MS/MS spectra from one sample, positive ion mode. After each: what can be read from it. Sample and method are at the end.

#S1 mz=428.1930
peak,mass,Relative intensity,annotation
1,393.154,100,C20H25O8+ loss of H2O + NH3
2,375.145,72,C20H23O7+ loss of 2 H2O + NH3
3,347.152,41,
4,329.139,35,C19H21O5+ loss of CH9NO4
5,411.169,32,
6,365.160,31,C19H25O7+ loss of CH5NO2
7,357.133,28,C20H21O6+ loss of H9NO3
8,136.076,27,
9,410.169,24,
10,333.133,23,C18H21O6+ loss of C2H9NO3
11,301.144,21,C18H21O4+
12,109.065,18,C7H9O+
13,123.081,18,C8H11O+
14,319.155,17,C18H23O5+
15,375.181,16,
16,199.112,16,C14H15O+
17,227.106,15,C15H15O2+
18,387.144,15,
19,393.194,15,
20,329.176,15,
21,357.171,15,
22,151.075,15,C9H11O2+
Call: The ion is C20H30NO9+. Elutes at 280 s.

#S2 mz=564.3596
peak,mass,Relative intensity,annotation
1,89.060,100,C4H9O2+
2,133.086,64,C6H13O3+
3,177.112,18,C8H17O4+
4,87.044,13,C4H7O2+
5,546.271,7,
6,547.333,6,C24H51O13+ loss of NH3
7,131.070,6,C6H11O3+
8,550.205,5,
9,218.953,5,
10,95.050,5,
11,240.011,5,
12,88.861,5,
13,210.925,5,
Call: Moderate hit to dodecaethylene glycol, OCCOCCOCCOCCOCCOCCOCCOCCOCCOCCOCCOCCO; C24H50O13 as [M+NH4]+. The formula is firmer than the structure. Elutes at 269 s.

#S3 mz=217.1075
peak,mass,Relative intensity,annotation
1,155.070,100,C8H11O3+ loss of C2H6O2
2,173.081,91,C8H13O4+ loss of C2H4O
3,217.107,73,C10H17O5+ precursor
4,111.044,61,C6H7O2+
5,129.055,26,C6H9O3+ loss of C4H8O2
6,83.049,17,C5H7O+
7,101.060,14,C5H9O2+
8,199.096,12,C10H15O4+ loss of H2O
9,89.060,11,C4H9O2+
10,127.076,5,C7H11O2+ loss of C3H6O3
11,85.065,3,
12,89.023,2,
13,83.086,2,
14,87.044,2,
Call: The ion is C10H17O5+. Elutes at 278 s.

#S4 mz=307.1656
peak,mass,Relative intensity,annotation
1,307.166,100,C16H23N2O4+ precursor
2,191.082,31,C10H11N2O2+
3,289.154,8,C16H21N2O3+ loss of H2O
4,261.160,3,C15H21N2O2+ loss of CH2O2
5,275.139,2,C15H19N2O3+ loss of CH4O
6,179.090,2,
7,289.118,2,
8,275.101,2,
9,247.145,1,C14H19N2O2+ loss of C2H4O2
10,187.112,1,C13H15O+
11,176.107,1,C11H14NO+
12,243.102,1,C15H15O3+ loss of CH8N2O
13,289.191,1,
14,124.076,1,
15,190.123,1,
16,145.101,1,
17,201.127,1,
18,194.118,1,
19,173.096,1,
20,178.086,1,
21,119.086,1,
22,159.081,1,
Call: Tentative composition C16H23N2O4+. Elutes at 252 s.

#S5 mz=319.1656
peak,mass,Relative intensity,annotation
1,319.167,100,C17H23N2O4+ precursor
2,287.139,60,C16H19N2O3+ loss of CH4O
3,259.145,39,C15H19N2O2+ loss of C2H4O2
4,301.193,18,
5,256.121,10,C15H16N2O2+•
6,301.155,9,C17H21N2O3+ loss of H2O
7,275.213,7,
8,255.115,6,
9,227.118,3,C14H15N2O+ loss of C3H8O3
10,301.114,3,
11,273.157,3,
12,192.138,3,C12H18NO+
13,123.080,2,
14,273.121,2,
15,246.181,2,
16,138.091,2,
17,301.078,2,
18,275.182,2,
19,107.086,2,
20,184.100,2,
21,119.086,1,
22,283.144,1,
Call: C17H23N2O4+; most likely C17H22N2O4 as [M+H]+. No structure assigned. Elutes at 239 s.

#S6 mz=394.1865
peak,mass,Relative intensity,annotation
1,359.150,100,C20H23O6+ loss of H2O + NH3
2,394.186,41,C20H28NO7+ precursor
3,313.144,22,C19H21O4+ loss of CH7NO3
4,331.155,15,C19H23O5+ loss of CH5NO2
5,190.135,12,C13H18O+•
6,295.133,11,C19H19O3+ loss of CH9NO4
7,341.139,10,C20H21O5+ loss of 2 H2O + NH3
8,189.128,9,C13H17O+
9,187.112,7,C13H15O+
10,323.128,5,C20H19O4+ loss of H9NO3
11,285.149,4,C18H21O3+
12,267.138,4,
13,377.164,3,
14,191.143,3,
15,269.154,3,
16,257.154,3,
17,376.180,2,
Call: The ion is C20H28NO7+. Elutes at 278 s.

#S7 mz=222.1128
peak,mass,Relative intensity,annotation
1,222.113,100,C12H16NO3+ precursor
2,194.118,66,C11H16NO2+ loss of CO
3,204.138,16,
4,176.107,10,C11H14NO+ loss of CH2O2
5,204.102,9,C12H14NO2+ loss of H2O
6,176.143,6,
7,148.112,4,C10H14N+ loss of C2H2O3
8,148.076,4,C9H10NO+ loss of C3H6O2
9,178.123,3,C11H16NO+ loss of CO2
10,119.049,3,C8H7O+
11,111.969,3,
12,162.090,3,
13,205.086,2,
14,163.039,2,
15,163.076,2,
16,162.127,2,
17,176.071,2,
18,204.120,2,
19,152.107,2,
20,190.122,2,
21,121.101,2,
22,152.070,2,
Call: The ion is C12H16NO3+. Elutes at 253 s.

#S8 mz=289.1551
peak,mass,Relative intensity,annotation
1,289.156,100,C16H21N2O3+ precursor
2,271.145,83,C16H19N2O2+ loss of H2O
3,187.123,33,C12H15N2+
4,213.103,18,C13H13N2O+ loss of C3H8O2
5,229.134,13,C14H17N2O+ loss of C2H4O2
6,243.151,11,
7,271.109,6,
8,239.119,3,
9,201.139,2,
10,261.160,2,
11,183.117,2,
12,157.102,2,
Call: The ion is C16H21N2O3+. Elutes at 256 s.

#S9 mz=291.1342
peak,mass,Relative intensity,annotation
1,291.134,100,C15H19N2O4+ precursor
2,248.128,72,C14H18NO3+ loss of HNCO
3,274.107,32,C15H16NO4+ loss of NH3
4,145.084,12,
5,135.117,12,C10H15+
6,133.101,11,C10H13+
7,206.118,9,C12H16NO2+ loss of C3H3NO2
8,144.081,8,C10H10N+
9,246.113,8,C14H16NO3+ loss of CH3NO
10,273.125,7,
11,176.107,6,C11H14NO+
12,273.158,6,
13,245.129,5,C14H17N2O2+ loss of CH2O2
14,175.111,5,C12H15O+
15,259.108,4,C14H15N2O3+ loss of CH4O
16,159.117,4,C12H15+
17,202.123,4,C13H16NO+ loss of C2H3NO3
18,124.076,3,C7H10NO+
19,148.112,3,C10H14N+
20,247.145,3,C14H19N2O2+ loss of CO2
21,174.128,3,
22,204.102,3,
Call: The ion is C15H19N2O4+. Elutes at 245 s.

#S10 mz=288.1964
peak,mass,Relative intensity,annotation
1,288.196,100,C18H26NO2+ precursor
2,150.128,24,C10H16N+
3,256.108,1,
4,135.081,1,C9H11O+
5,242.119,1,
6,260.165,1,C16H22NO2+ loss of C2H4
7,270.150,1,
8,260.130,1,
9,134.096,1,
10,271.117,1,
11,270.187,1,
12,270.111,1,
13,125.059,1,
14,196.087,1,
15,176.143,1,
16,214.087,1,
17,174.128,1,
18,228.102,1,
19,214.159,1,
20,145.102,1,
21,253.108,1,
22,188.093,1,
Call: The ion is C18H26NO2+. Elutes at 257 s.

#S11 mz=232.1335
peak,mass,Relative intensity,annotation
1,232.133,100,C14H18NO2+ precursor
2,186.128,52,C13H16N+ loss of CH2O2
3,131.073,14,C9H9N+•
4,214.123,5,C14H16NO+ loss of H2O
5,130.065,3,C9H8N+
6,144.081,2,C10H10N+ loss of C4H8O2
7,214.102,2,
8,214.144,2,
9,189.066,2,
10,196.132,1,
11,187.087,1,
12,97.065,1,
13,190.085,1,
Call: The ion is C14H18NO2+. Elutes at 244 s.

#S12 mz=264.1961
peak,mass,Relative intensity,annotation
1,264.196,100,C16H26NO2+ precursor
2,121.101,20,C9H13+
3,124.112,11,C8H14N+
4,98.097,8,C6H12N+
5,149.096,6,C10H13O+
6,107.086,6,C8H11+
7,167.107,5,C10H15O2+ loss of C6H11N
8,123.117,3,C9H15+
9,220.206,3,C15H26N+ loss of CO2
10,246.186,1,C16H24NO+ loss of H2O
11,165.151,1,
12,136.112,1,
13,93.070,1,
14,105.070,1,
15,246.110,1,
16,246.149,1,
17,81.070,1,
18,125.097,1,
Call: The ion is C16H26NO2+. Elutes at 243 s.

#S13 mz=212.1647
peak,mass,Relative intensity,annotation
1,195.162,100,
2,212.165,64,C12H22NO2+ precursor
3,180.138,50,C11H18NO+ loss of CH4O
4,194.154,10,C12H20NO+ loss of H2O
5,151.136,6,
6,178.159,5,
7,166.159,5,C11H20N+ loss of CH2O2
8,152.143,4,
9,166.123,2,
10,176.143,2,
Call: The ion is C12H22NO2+. Elutes at 237 s.

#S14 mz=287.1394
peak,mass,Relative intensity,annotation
1,243.150,100,C15H19N2O+ loss of CO2
2,287.139,88,C16H19N2O3+ precursor
3,226.123,40,C15H16NO+ loss of CH3NO2
4,214.110,35,C13H14N2O+•
5,242.142,17,C15H18N2O+•
6,241.135,13,
7,269.129,12,C16H17N2O2+ loss of H2O
8,241.098,11,C14H13N2O2+ loss of C2H6O
9,228.126,8,
10,258.100,6,
11,227.120,5,
12,197.084,4,
13,211.101,4,
14,213.104,4,
15,272.116,4,
16,269.093,3,
17,215.118,3,
18,198.128,3,
19,198.091,2,
Call: C16H19N2O3+; most likely C16H18N2O3 as [M+H]+. No structure assigned. Elutes at 278 s.

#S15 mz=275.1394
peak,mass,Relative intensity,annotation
1,243.113,100,C14H15N2O2+ loss of CH4O
2,275.140,87,C15H19N2O3+ precursor
3,175.087,31,C10H11N2O+
4,257.129,30,C15H17N2O2+ loss of H2O
5,215.119,12,C13H15N2O+ loss of C2H4O2
6,258.113,6,C15H16NO3+ loss of NH3
7,210.951,6,
8,230.119,5,C14H16NO2+ loss of CH3NO
9,257.093,4,
10,229.134,4,
11,213.139,3,
12,231.150,3,
13,225.102,3,
14,84.960,2,
Call: The ion is C15H19N2O3+. Elutes at 240 s.

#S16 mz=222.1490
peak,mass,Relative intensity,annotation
1,204.139,100,C13H18NO+ loss of H2O
2,222.149,51,C13H20NO2+ precursor
3,176.144,31,C12H18N+ loss of CH2O2
4,134.096,4,C9H12N+ loss of C4H8O2
5,204.102,3,
Call: The ion is C13H20NO2+. Elutes at 227 s.

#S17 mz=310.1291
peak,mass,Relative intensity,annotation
1,310.129,100,C15H20NO6+ precursor
2,220.134,28,C13H18NO2+ loss of C2H2O4
3,292.119,28,C15H18NO5+ loss of H2O
4,264.123,21,C14H18NO4+ loss of CH2O2
5,218.082,18,C12H12NO3+ loss of C3H8O3
6,246.113,18,C14H16NO3+ loss of CH2O2 + H2O
7,218.117,12,C13H16NO2+ loss of C2H4O4
8,248.128,12,C14H18NO3+ loss of CH2O3
9,236.092,9,C12H14NO4+ loss of C3H6O2
10,236.129,8,C13H18NO3+ loss of C2H2O3
11,292.156,8,
12,293.150,7,
13,192.139,7,C12H18NO+
14,274.144,3,
15,190.087,3,C11H12NO2+
16,124.076,3,C7H10NO+
17,190.123,3,C12H16NO+
18,292.192,3,
19,126.091,3,C7H12NO+
20,266.140,3,
21,138.091,2,C8H12NO+
22,246.151,2,
Call: C15H20NO6+; most likely C15H19NO6 as [M+H]+. No structure assigned. Elutes at 269 s.

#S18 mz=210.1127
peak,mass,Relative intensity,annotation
1,151.076,100,C9H11O2+ loss of C2H5NO
2,165.091,68,C10H13O2+ loss of CH3NO
3,193.086,39,C11H13O3+ loss of NH3
4,137.096,38,C9H13O+ loss of C2H3NO2
5,175.076,38,C11H11O2+ loss of H2O + NH3
6,210.113,30,C11H16NO3+ precursor
7,147.081,18,C10H11O+ loss of CH5NO2
8,119.086,10,C9H11+ loss of C2H5NO3
9,123.081,9,C8H11O+ loss of C3H5NO2
10,109.101,7,C8H13+
11,111.080,6,C7H11O+ loss of C4H5NO2
12,157.065,5,C11H9O+ loss of 2 H2O + NH3
13,135.044,4,C8H7O2+ loss of C3H9NO
14,137.060,4,C8H9O2+ loss of C3H7NO
15,137.023,4,C7H5O3+ loss of C4H11N
16,107.086,4,
17,109.065,3,
18,91.054,3,
19,95.086,3,
20,105.070,2,
21,129.070,2,
22,192.121,2,
Call: The ion is C11H16NO3+. Elutes at 250 s.

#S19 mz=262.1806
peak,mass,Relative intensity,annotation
1,262.181,100,C16H24NO2+ precursor
2,216.175,14,C15H22N+ loss of CH2O2
3,96.081,12,C6H10N+
4,244.170,10,C16H22NO+ loss of H2O
5,244.134,5,
6,216.140,4,
7,234.149,3,C14H20NO2+ loss of C2H4
8,179.107,2,C11H15O2+ loss of C5H9N
9,133.101,2,C10H13+
10,119.086,1,C9H11+
11,161.096,1,C11H13O+
12,186.149,1,C10H20NO2+ loss of C6H4
13,145.102,1,C11H13+
14,216.103,1,
15,107.086,1,C8H11+
16,171.117,1,C13H15+ loss of C3H9NO2
17,199.148,1,C15H19+ loss of CH5NO2
18,188.076,1,
19,244.098,1,
20,110.096,1,C7H12N+
21,188.143,1,C13H18N+ loss of C3H6O2
22,218.118,1,C13H16NO2+ loss of C3H8
Call: The ion is C16H24NO2+. Elutes at 262 s.

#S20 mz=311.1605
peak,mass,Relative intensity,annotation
1,294.134,100,C15H20NO5+ loss of NH3
2,265.155,75,C14H21N2O3+ loss of CH2O2
3,138.092,63,C8H12NO+
4,238.108,42,C12H16NO4+ loss of C3H7NO
5,149.096,36,C10H13O+
6,311.162,23,C15H23N2O5+ precursor
7,266.139,19,C14H20NO4+ loss of CH3NO
8,140.107,10,C8H14NO+
9,123.081,9,C8H11O+
10,128.071,8,C6H10NO2+
11,248.129,7,C14H18NO3+ loss of CH5NO2
12,195.102,7,C11H15O3+
13,111.044,7,C6H7O2+
14,205.123,6,C13H17O2+
15,154.050,6,C7H8NO3+
16,293.147,5,
17,126.055,5,C6H8NO2+
18,220.133,5,C13H18NO2+ loss of C2H5NO3
19,192.103,4,C11H14NO2+
20,237.161,4,C13H21N2O2+ loss of C2H2O3
21,222.149,4,C13H20NO2+ loss of C2H3NO3
22,233.117,4,
Call: The ion is C15H23N2O5+. Elutes at 258 s.

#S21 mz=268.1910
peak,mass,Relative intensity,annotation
1,268.191,100,C15H26NO3+ precursor
2,168.138,6,C10H18NO+
3,250.180,5,C15H24NO2+ loss of H2O
4,166.159,4,C11H20N+
5,208.170,4,C13H22NO+ loss of C2H4O2
6,208.133,2,C12H18NO2+ loss of C3H8O
7,250.155,2,
8,251.139,2,
9,250.107,2,
10,221.117,2,
11,232.171,1,
12,107.086,1,C8H11+
13,222.112,1,
14,236.093,1,
15,233.153,1,
16,84.081,1,C5H10N+
17,180.102,1,C10H14NO2+ loss of C5H12O
18,126.092,1,C7H12NO+
19,145.101,1,C11H13+
20,204.101,1,
21,135.117,1,C10H15+
22,223.115,1,
Call: The ion is C15H26NO3+. Elutes at 232 s.

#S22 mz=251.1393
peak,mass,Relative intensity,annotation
1,251.140,100,C13H19N2O3+ precursor
2,112.076,27,C6H10NO+
3,117.091,17,C6H13O2+
4,135.117,10,C10H15+
5,178.123,8,C11H16NO+ loss of C2H3NO2
6,206.118,7,C12H16NO2+ loss of CH3NO
7,180.139,6,C11H18NO+ loss of C2HNO2
8,234.113,5,C13H16NO3+ loss of NH3
9,138.091,5,C8H12NO+
10,107.086,4,C8H11+
11,124.076,4,C7H10NO+
12,110.060,3,C6H8NO+
13,140.071,3,C7H10NO2+
14,193.084,2,
15,223.145,2,C12H19N2O2+ loss of CO
16,163.112,2,C11H15O+ loss of C2H4N2O2
17,205.123,2,
18,191.071,2,C11H11O3+ loss of C2H8N2
19,159.117,2,C12H15+ loss of CH4N2O3
20,119.086,2,C9H11+
21,187.112,2,
22,93.070,2,C7H9+
Call: C13H19N2O3+; most likely C13H18N2O3 as [M+H]+. No structure assigned. Elutes at 276 s.

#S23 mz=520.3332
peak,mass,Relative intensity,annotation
1,89.060,100,C4H9O2+
2,133.086,54,C6H13O3+
3,177.113,20,C8H17O4+
4,87.044,10,C4H7O2+
5,503.306,9,C22H47O12+ loss of NH3
6,95.049,7,
7,502.227,5,
8,131.071,5,C6H11O3+
9,97.065,5,
10,103.039,5,
11,229.949,4,
12,117.091,4,
Call: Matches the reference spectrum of undecaethylene glycol. Formula C22H46O12, ion [M+NH4]+, structure OCCOCCOCCOCCOCCOCCOCCOCCOCCOCCOCCO. Elutes at 258 s.

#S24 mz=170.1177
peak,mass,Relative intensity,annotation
1,97.101,100,C7H13+ loss of C2H3NO2
2,125.096,98,C8H13O+ loss of CH3NO
3,107.086,92,C8H11+ loss of CH5NO2
4,170.118,75,C9H16NO2+ precursor
5,83.086,60,C6H11+ loss of C3H5NO2
6,124.112,53,C8H14N+ loss of CH2O2
7,135.081,42,C9H11O+ loss of H2O + NH3
8,79.054,39,C6H7+ loss of C3H9NO2
9,129.066,33,
10,142.123,32,C8H16NO+ loss of CO
11,93.070,18,C7H9+ loss of C2H7NO2
12,153.091,17,C9H13O2+ loss of NH3
13,81.070,16,C6H9+ loss of C3H7NO2
14,100.112,14,C6H14N+ loss of C3H2O2
15,86.060,13,C4H8NO+ loss of C5H8O
16,109.101,11,C8H13+ loss of CH3NO2
17,152.107,8,C9H14NO+ loss of H2O
18,100.076,7,C5H10NO+ loss of C4H6O
19,110.068,7,
20,111.081,6,C7H11O+ loss of C2H5NO
21,117.070,5,C9H9+ loss of 2 H2O + NH3
22,83.049,5,C5H7O+ loss of C4H9NO
Call: The ion is C9H16NO2+. Elutes at 246 s.

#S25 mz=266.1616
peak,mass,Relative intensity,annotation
1,203.129,100,C11H15N4+ loss of CH5NO2
2,266.161,94,C12H20N5O2+ precursor
3,231.124,66,C12H15N4O+ loss of H2O + NH3
4,206.129,32,C11H16N3O+ loss of CH4N2O
5,248.151,25,C12H18N5O+ loss of H2O
6,249.135,16,C12H17N4O2+ loss of NH3
7,178.135,9,C10H16N3+ loss of C2H4N2O2
8,232.108,4,
9,248.128,3,
10,204.114,3,
11,224.140,3,
Call: C12H20N5O2+; most likely C12H19N5O2 as [M+H]+. No structure assigned. Elutes at 271 s.

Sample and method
Source given for the study: environmental samples
Instrument: Q Exactive
Study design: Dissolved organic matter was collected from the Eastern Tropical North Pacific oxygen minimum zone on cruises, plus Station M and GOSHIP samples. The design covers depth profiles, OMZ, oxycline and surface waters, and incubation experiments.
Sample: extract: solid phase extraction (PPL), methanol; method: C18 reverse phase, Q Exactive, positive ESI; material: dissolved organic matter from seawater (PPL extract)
Title: Lab ETNP 2017 and 2018
Accession: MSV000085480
